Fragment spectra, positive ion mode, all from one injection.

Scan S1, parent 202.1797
57.0699 12 C4H9+
71.0853 13 C5H11+
73.0282 96 C3H5O2+
84.9592 5
114.9554 7
132.9663 6
148.9117 4
156.1742 82 C10H22N+ loss of CH2O2
156.9747 4
178.9577 10
202.1795 100 precursor
Interpretation: C11H24NO2+; most likely C11H23NO2 as [M+H]+. No structure assigned. Likely class: Carboxylic acids and derivatives. Confidence 0.98. RT 402 s.
Structure candidates for C11H23NO2 [M+H]+, most likely first: 0.23 2-(octylamino)ethyl formate, CCCCCCCCNCCOC=O; 0.77 something else

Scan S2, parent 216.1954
57.0699 4 C4H9+
58.0650 8 C3H8N+
71.0853 4 C5H11+
72.0804 4 C4H10N+
73.0282 23 C3H5O2+
84.9594 4
100.0752 4 C5H10NO+
104.0700 3 C4H10NO2+
137.8233 2
144.1743 8 C9H22N+ loss of C3H4O2
157.0251 7
170.1897 15 C11H24N+ loss of CH2O2
176.8282 2
192.9109 2
198.1847 20 C12H24NO+ loss of H2O
210.9205 2
210.9552 3
216.1949 100 precursor
Interpretation: C12H26NO2+; most likely C12H25NO2 as [M+H]+. No structure assigned. Confidence 0.86. RT 405 s.

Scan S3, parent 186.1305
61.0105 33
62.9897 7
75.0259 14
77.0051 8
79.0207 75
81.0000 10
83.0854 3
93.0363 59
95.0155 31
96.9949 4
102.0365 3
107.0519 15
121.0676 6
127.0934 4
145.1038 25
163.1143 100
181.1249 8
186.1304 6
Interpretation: No annotation. RT 415 s.

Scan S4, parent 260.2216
84.9591 3
87.0434 3
88.0754 35 C4H10NO+
170.9399 5
186.1846 63 C11H24NO+ loss of C3H6O2
186.9352 3
197.1765 4
212.1987 2
242.2106 100 C14H28NO2+ loss of H2O
260.2211 70 precursor
Interpretation: The ion is C14H30NO3+. Confidence 0.99. RT 416 s.

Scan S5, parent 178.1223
58.0653 5 C3H8N+
60.0445 19 C2H6NO+
88.0212 4
91.0539 100 C7H7+ loss of C4H9NO
119.0488 8 C8H7O+ loss of C3H9N
119.0852 49 C9H11+ loss of C2H5NO
178.1219 38 precursor
Interpretation: C11H16NO+; most likely C11H15NO as [M+H]+. No structure assigned. Likely class: Benzene and substituted derivatives. Confidence 0.96. RT 437 s.
Structure candidates for C11H15NO [M+H]+, most likely first: 0.32 CC(=O)NC(C)Cc1ccccc1; 0.04 N-methyl-N-(1-phenylpropan-2-yl)formamide, CC(Cc1ccccc1)N(C)C=O; 0.64 something else

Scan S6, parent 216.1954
55.0544 23 C4H7+
57.0701 19 C4H9+
69.0697 42 C5H9+
81.0695 41 C6H9+
83.0852 74 C6H11+
93.0694 15 C7H9+
95.0852 20 C7H11+
97.0644 33 C6H9O+
97.1009 52 C7H13+
107.0850 30 C8H11+
111.0799 20 C7H11O+
121.1006 30 C9H13+ loss of C3H13NO2
125.0957 18
157.0253 15
163.1475 100 C12H19+ loss of 2 H2O + NH3
181.1580 40 C12H21O+ loss of H2O + NH3
198.1848 35 C12H24NO+ loss of H2O
216.1953 20 precursor
Interpretation: The ion is C12H26NO2+. Likely class: Fatty Acyls. Confidence 1.00. RT 439 s.

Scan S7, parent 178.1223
56.9646 7
58.0652 15 C3H8N+
60.0445 28 C2H6NO+
88.0212 13
91.0538 100 C7H7+ loss of C4H9NO
97.1009 3
119.0487 34 C8H7O+ loss of C3H9N
119.0852 53 C9H11+ loss of C2H5NO
154.9696 3
172.9421 6
178.1219 68 precursor
Interpretation: C11H16NO+; most likely C11H15NO as [M+H]+. No structure assigned. Likely class: Benzene and substituted derivatives. Confidence 0.98. RT 450 s.
Structure candidates for C11H15NO [M+H]+, most likely first: 0.17 CC(=O)NC(C)Cc1ccccc1; 0.07 N-[(1R)-1-phenylpropyl]acetamide, CCC(NC(C)=O)c1ccccc1; 0.76 something else

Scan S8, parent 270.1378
70.0650 8 C4H8N+
86.0346 11
126.0658 26 C5H8N3O+
129.0477 2 C5H9N2S+
150.0768 7 C6H8N5+
152.0559 3 C5H6N5O+
154.0428 2
157.0171 4 C4H5N4OS+
167.0383 3 C6H7N4S+
168.0874 55 C6H10N5O+
196.0646 51 C7H10N5S+ loss of C4H10O
197.0488 4 C7H9N4OS+ loss of C4H11N
199.0515 3
214.0749 60 C7H12N5OS+ loss of C4H8
224.1498 3 C10H18N5O+ loss of CH2S
252.1271 27 C11H18N5S+ loss of H2O
255.1139 5
270.1374 100 precursor
Interpretation: C11H20N5OS+; most likely C11H19N5OS as [M+H]+. No structure assigned. Likely class: Triazines. Confidence 0.99. RT 461 s.
Structure candidates for C11H19N5OS [M+H]+, most likely first: 0.49 CS(=O)c1nc(NC2CC2)nc(NC(C)(C)C)n1; 0.51 something else

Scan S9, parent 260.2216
56.0496 2
57.0700 6 C4H9+
58.0652 2
70.0648 3
71.0853 3 C5H11+
72.0806 2
73.0280 2
85.1008 3
86.0595 2
88.0754 11 C4H10NO+
102.0546 26 C4H8NO2+
103.0623 2
106.0859 22 C4H12NO2+
116.0703 68 C5H10NO2+
182.1896 3 C12H24N+ loss of C2H6O3
198.2212 10 C13H28N+ loss of CH2O3
242.2103 4 C14H28NO2+ loss of H2O
260.2211 100 precursor
Interpretation: C14H30NO3+; most likely C14H29NO3 as [M+H]+. No structure assigned. Confidence 0.87. RT 473 s.

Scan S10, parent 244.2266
57.0700 2
86.0598 7 C4H8NO+
100.0753 12 C5H10NO+
118.0856 2
180.1740 3
226.1829 9
226.2157 100 C14H28NO+ loss of H2O
244.2263 44 precursor
Interpretation: C14H30NO2+; most likely C14H29NO2 as [M+H]+. No structure assigned. Confidence 0.85. RT 474 s.

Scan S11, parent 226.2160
57.0699 8 C4H9+
69.0698 7 C5H9+
81.0696 21 C6H9+
83.0852 22 C6H11+
86.0598 11 C4H8NO+
93.0695 7 C7H9+
95.0852 17 C7H11+
97.1008 13 C7H13+
100.0753 25 C5H10NO+
107.0851 12 C8H11+
121.1007 11 C9H13+
163.1475 21 C12H19+ loss of C2H9NO
180.1740 40 C12H22N+ loss of C2H6O
181.1579 7 C12H21O+ loss of C2H7N
198.1844 7 C12H24NO+ loss of C2H4
210.9204 8
220.9054 15
226.2153 100 precursor
Interpretation: The ion is C14H28NO+. Confidence 0.99. RT 475 s.

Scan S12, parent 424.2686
85.0280 6 C4H5O2+
99.0434 5 C5H7O2+
112.0753 67 C6H10NO+
121.8601 3
126.8404 3
130.0857 25 C6H12NO2+
221.1177 6
265.1435 4
276.2335 3
318.0025 4
321.2043 18 C19H29O4+
387.8904 4
406.2571 100 C23H36NO5+ loss of H2O
424.2675 11 precursor
Interpretation: C23H38NO6+; most likely C23H37NO6 as [M+H]+. No structure assigned. Confidence 0.72. RT 485 s.

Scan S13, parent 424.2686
112.0753 100 C6H10NO+
130.0858 38 C6H12NO2+
144.0787 6
221.1152 27
265.1429 25 C15H21O4+
298.2301 6
350.1944 24 C19H28NO5+ loss of C4H10O
406.2574 94 C23H36NO5+ loss of H2O
424.2674 23 precursor
Interpretation: C23H38NO6+; most likely C23H37NO6 as [M+H]+. No structure assigned. Confidence 0.70. RT 501 s.

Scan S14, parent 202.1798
57.0700 16 C4H9+
58.0653 3
62.0601 17 C2H8NO+
71.0854 15 C5H11+
72.0442 17 C3H6NO+
90.0548 2
156.1741 15 C10H22N+ loss of CH2O2
174.1847 100 C10H24NO+ loss of CO
184.1690 38 C11H22NO+ loss of H2O
202.1795 69 precursor
Interpretation: C11H24NO2+; most likely C11H23NO2 as [M+H]+. No structure assigned. Likely class: Carboxylic acids and derivatives. Confidence 0.99. RT 507 s.
Structure candidates for C11H23NO2 [M+H]+, most likely first: 0.19 CCCCCCCCN(C=O)CCO (in silico); 0.81 something else

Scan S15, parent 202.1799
57.0700 11 C4H9+
58.0653 4
62.0600 12 C2H8NO+
71.0854 11 C5H11+
72.0442 13 C3H6NO+
90.0544 2
156.1742 14 C10H22N+ loss of CH2O2
174.1847 100 C10H24NO+ loss of CO
184.1690 38 C11H22NO+ loss of H2O
202.1794 51 precursor
Interpretation: C11H24NO2+; most likely C11H23NO2 as [M+H]+. No structure assigned. Likely class: Carboxylic acids and derivatives. Confidence 0.99. RT 513 s.
Structure candidates for C11H23NO2 [M+H]+, most likely first: 0.19 CCCCCCCCN(C=O)CCO (in silico); 0.81 something else

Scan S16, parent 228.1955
55.0544 15 C4H7+
57.0700 9 C4H9+
67.0541 32 C5H7+
69.0697 24 C5H9+
81.0696 45 C6H9+
83.0852 50 C6H11+
95.0851 100 C7H11+
97.0644 9 C6H9O+
97.1009 32 C7H13+
109.1009 64 C8H13+
111.0801 15 C7H11O+
119.0850 13 C9H11+
123.1163 10 C9H15+
133.1008 12 C10H13+ loss of C3H13NO2
175.1477 56 C13H19+ loss of 2 H2O + NH3
193.1583 26 C13H21O+ loss of H2O + NH3
205.0037 9
211.1694 11 C13H23O2+ loss of NH3
Interpretation: The ion is C13H26NO2+. Likely class: Fatty Acyls. Confidence 1.00. RT 514 s.

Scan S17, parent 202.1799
57.0700 9 C4H9+
62.0601 10 C2H8NO+
71.0854 9 C5H11+
72.0442 9 C3H6NO+
156.1741 10 C10H22N+ loss of CH2O2
174.1847 100 C10H24NO+ loss of CO
184.1690 36 C11H22NO+ loss of H2O
202.1795 23 precursor
Interpretation: C11H24NO2+; most likely C11H23NO2 as [M+H]+. No structure assigned. Likely class: Carboxylic acids and derivatives. Confidence 0.99. RT 519 s.
Structure candidates for C11H23NO2 [M+H]+, most likely first: 0.19 CCCCCCCCN(C=O)CCO (in silico); 0.81 something else

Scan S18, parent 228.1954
55.0544 19 C4H7+
67.0541 29 C5H7+
69.0697 21 C5H9+
81.0696 44 C6H9+
83.0852 49 C6H11+
93.0696 11 C7H9+
95.0851 100 C7H11+
97.0643 9 C6H9O+
97.1008 29 C7H13+
109.1008 60 C8H13+
111.0800 10 C7H11O+
119.0852 12 C9H11+
123.1163 9 C9H15+
133.1007 14 C10H13+ loss of C3H13NO2
151.1477 10 C11H19+ loss of C2H7NO2
175.1475 52 C13H19+ loss of 2 H2O + NH3
193.1580 28 C13H21O+ loss of H2O + NH3
228.1959 10 precursor
Interpretation: The ion is C13H26NO2+. Likely class: Fatty Acyls. Confidence 1.00. RT 520 s.

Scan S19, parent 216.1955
57.0699 3
62.0599 3
71.0852 3
87.0437 8 C4H7O2+
156.1740 15 C10H22N+ loss of C2H4O2
157.0255 3
174.1846 100 C10H24NO+ loss of C2H2O
198.1846 15 C12H24NO+ loss of H2O
210.9197 2
216.1953 28 precursor
Interpretation: C12H26NO2+; most likely C12H25NO2 as [M+H]+. No structure assigned. Likely class: Carboxylic acids and derivatives. Confidence 0.99. RT 524 s.
Structure candidates for C12H25NO2 [M+H]+, most likely first: 0.20 CCCCCCCCN(CCO)C(C)=O (in silico); 0.80 something else

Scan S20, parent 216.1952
57.0699 9 C4H9+
62.0601 100 C2H8NO+
64.9549 5
71.0853 12 C5H11+
81.0695 6 C6H9+
84.9596 5
87.0440 4 C4H7O2+
95.0853 8 C7H11+
155.1432 4
156.1738 9 C10H22N+ loss of C2H4O2
157.0255 11
174.1848 63 C10H24NO+ loss of C2H2O
192.9111 4
192.9774 5
198.1850 22 C12H24NO+ loss of H2O
199.1686 9 C12H23O2+ loss of NH3
210.9214 5
216.1954 33 precursor
Interpretation: The ion is C12H26NO2+. Likely class: Organonitrogen compounds. Confidence 1.00. RT 530 s.

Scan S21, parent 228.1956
55.0545 19 C4H7+
67.0543 28 C5H7+
69.0698 21 C5H9+
81.0697 42 C6H9+
83.0853 45 C6H11+
85.0646 9 C5H9O+
93.0697 10 C7H9+
95.0852 100 C7H11+
97.1009 33 C7H13+
109.1009 66 C8H13+
111.0804 10 C7H11O+
119.0851 14 C9H11+
123.1163 9 C9H15+
133.1009 17 C10H13+ loss of C3H13NO2
149.1321 8 C11H17+ loss of C2H9NO2
151.1478 11 C11H19+ loss of C2H7NO2
175.1477 50 C13H19+ loss of 2 H2O + NH3
193.1582 21 C13H21O+ loss of H2O + NH3
Interpretation: The ion is C13H26NO2+. Likely class: Fatty Acyls. Confidence 1.00. RT 533 s.

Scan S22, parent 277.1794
57.0700 12 C4H9+
159.1161 3
179.1061 11 C11H15O2+ loss of C6H10O
219.1375 2
235.1685 100 C15H23O2+ loss of C2H2O
277.1789 92 precursor
Interpretation: The ion is C17H25O3+. Confidence 0.99. RT 560 s.

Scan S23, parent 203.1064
57.0699 8 C4H9+
71.0853 6 C5H11+
84.9594 15
91.0497 4
95.0490 4 C6H7O+
121.0642 5 C8H9O+ loss of C5H6O
133.1003 4 C10H13+ loss of C3H2O2
147.0800 3 C10H11O+ loss of C3H4O
161.0957 41 C11H13O+ loss of C2H2O
162.0067 7
173.0953 4 C12H13O+ loss of CH2O
174.0669 7 C11H10O2+•
175.0747 10 C11H11O2+ loss of C2H4
175.1107 11 C12H15O+ loss of CO
180.0177 4
185.0954 22 C13H13O+ loss of H2O
185.1317 4
203.1059 100 precursor
Interpretation: The ion is C13H15O2+. Confidence 0.97. RT 562 s.

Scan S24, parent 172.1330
57.0700 21 C4H9+
67.0542 53 C5H7+
69.0697 7 C5H9+
71.0854 9 C5H11+
74.0598 16
81.0696 7 C6H9+ loss of C3H9NO2
83.0852 9 C6H11+ loss of C3H7NO2
88.0754 72
95.0851 7 C7H11+ loss of C2H7NO2
102.0910 37
107.9501 7
109.1009 100 C8H13+ loss of CH5NO2
116.1066 10
119.0853 6 C9H11+ loss of 2 H2O + NH3
125.9606 16
130.9660 11
148.9768 64
166.9874 16
Interpretation: The ion is C9H18NO2+. Confidence 1.00. RT 569 s.

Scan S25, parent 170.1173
55.0545 27 C4H7+
67.0542 27 C5H7+
79.0539 50 C6H7+ loss of C3H9NO2
81.0696 20 C6H9+ loss of C3H7NO2
83.0852 47 C6H11+ loss of C3H5NO2
93.0695 71 C7H9+ loss of C2H7NO2
97.1009 64 C7H13+ loss of C2H3NO2
107.0852 100 C8H11+ loss of CH5NO2
109.1009 14 C8H13+ loss of CH3NO2
111.0802 17 C7H11O+ loss of C2H5NO
113.9633 14
124.1117 26 C8H14N+ loss of CH2O2
125.0957 84 C8H13O+ loss of CH3NO
135.0800 82 C9H11O+ loss of H2O + NH3
142.1222 17 C8H16NO+ loss of CO
146.9609 28
153.0903 32 C9H13O2+ loss of NH3
170.1167 34 precursor
Interpretation: The ion is C9H16NO2+. Confidence 1.00. RT 570 s.

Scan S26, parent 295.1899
57.0700 47 C4H9+
73.0283 8 C3H5O2+
83.0852 17 C6H11+
85.0281 85 C4H5O2+
101.0230 48 C4H5O3+
121.1009 10 C9H13+
133.1008 10 C10H13+
137.0596 9 C8H9O2+
139.1113 26 C9H15O+
161.0954 10 C11H13O+
165.0541 11 C9H9O3+
175.1112 33 C12H15O+
179.1062 11 C11H15O2+
193.1218 30 C12H17O2+
203.1062 14
221.1165 100 C13H17O3+ loss of C4H10O
239.1269 24 C13H19O4+ loss of C4H8
295.1886 23 precursor
Interpretation: C17H27O4+; most likely C17H26O4 as [M+H]+. No structure assigned. Confidence 0.88. RT 571 s.

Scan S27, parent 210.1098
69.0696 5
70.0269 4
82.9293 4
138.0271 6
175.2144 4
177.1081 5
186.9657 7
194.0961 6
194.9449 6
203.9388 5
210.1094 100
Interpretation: Unassigned. RT 571 s.

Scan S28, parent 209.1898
57.0700 20 C4H9+
69.0698 9 C5H9+
81.0696 8 C6H9+
83.0852 19 C6H11+
85.1009 22 C6H13+
93.0697 8 C7H9+
95.0852 29 C7H11+
107.0853 18 C8H11+
109.1011 14 C8H13+
111.0802 8 C7H11O+ loss of C7H14
121.1007 13 C9H13+ loss of C5H12O
125.0957 27 C8H13O+ loss of C6H12
135.1164 24 C10H15+ loss of C4H10O
153.1269 25 C10H17O+ loss of C4H8
167.1428 6 C11H19O+ loss of C3H6
191.1787 8 C14H23+ loss of H2O
203.9379 18
209.1890 100 precursor
Interpretation: The ion is C14H25O+. Confidence 1.00. RT 574 s.
Structure candidates for C14H26O2 [M+H-H2O]+, most likely first: 0.30 2,4,7,9-Tetramethyl-5-decyne-4,7-diol, CC(C)CC(C)(O)C#CC(C)(O)CC(C)C; 0.70 something else

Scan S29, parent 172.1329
59.0492 5 C3H7O+
67.0542 55 C5H7+
71.0490 3
81.0697 5 C6H9+ loss of C3H9NO2
83.0852 8 C6H11+ loss of C3H7NO2
85.0643 3
89.9395 4
95.0850 7 C7H11+ loss of C2H7NO2
107.9501 7
109.1008 100 C8H13+ loss of CH5NO2
111.0802 3
119.0851 7 C9H11+ loss of 2 H2O + NH3
125.9607 13
130.9660 8
137.0958 6 C9H13O+ loss of H2O + NH3
148.9767 53
155.1060 4 C9H15O2+ loss of NH3
166.9876 12
Interpretation: C9H18NO2+; most likely C9H14O2 as [M+NH4]+. No structure assigned. Confidence 0.91. RT 575 s.

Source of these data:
Sample metadata: run type: blank; method: laboratory 16
Data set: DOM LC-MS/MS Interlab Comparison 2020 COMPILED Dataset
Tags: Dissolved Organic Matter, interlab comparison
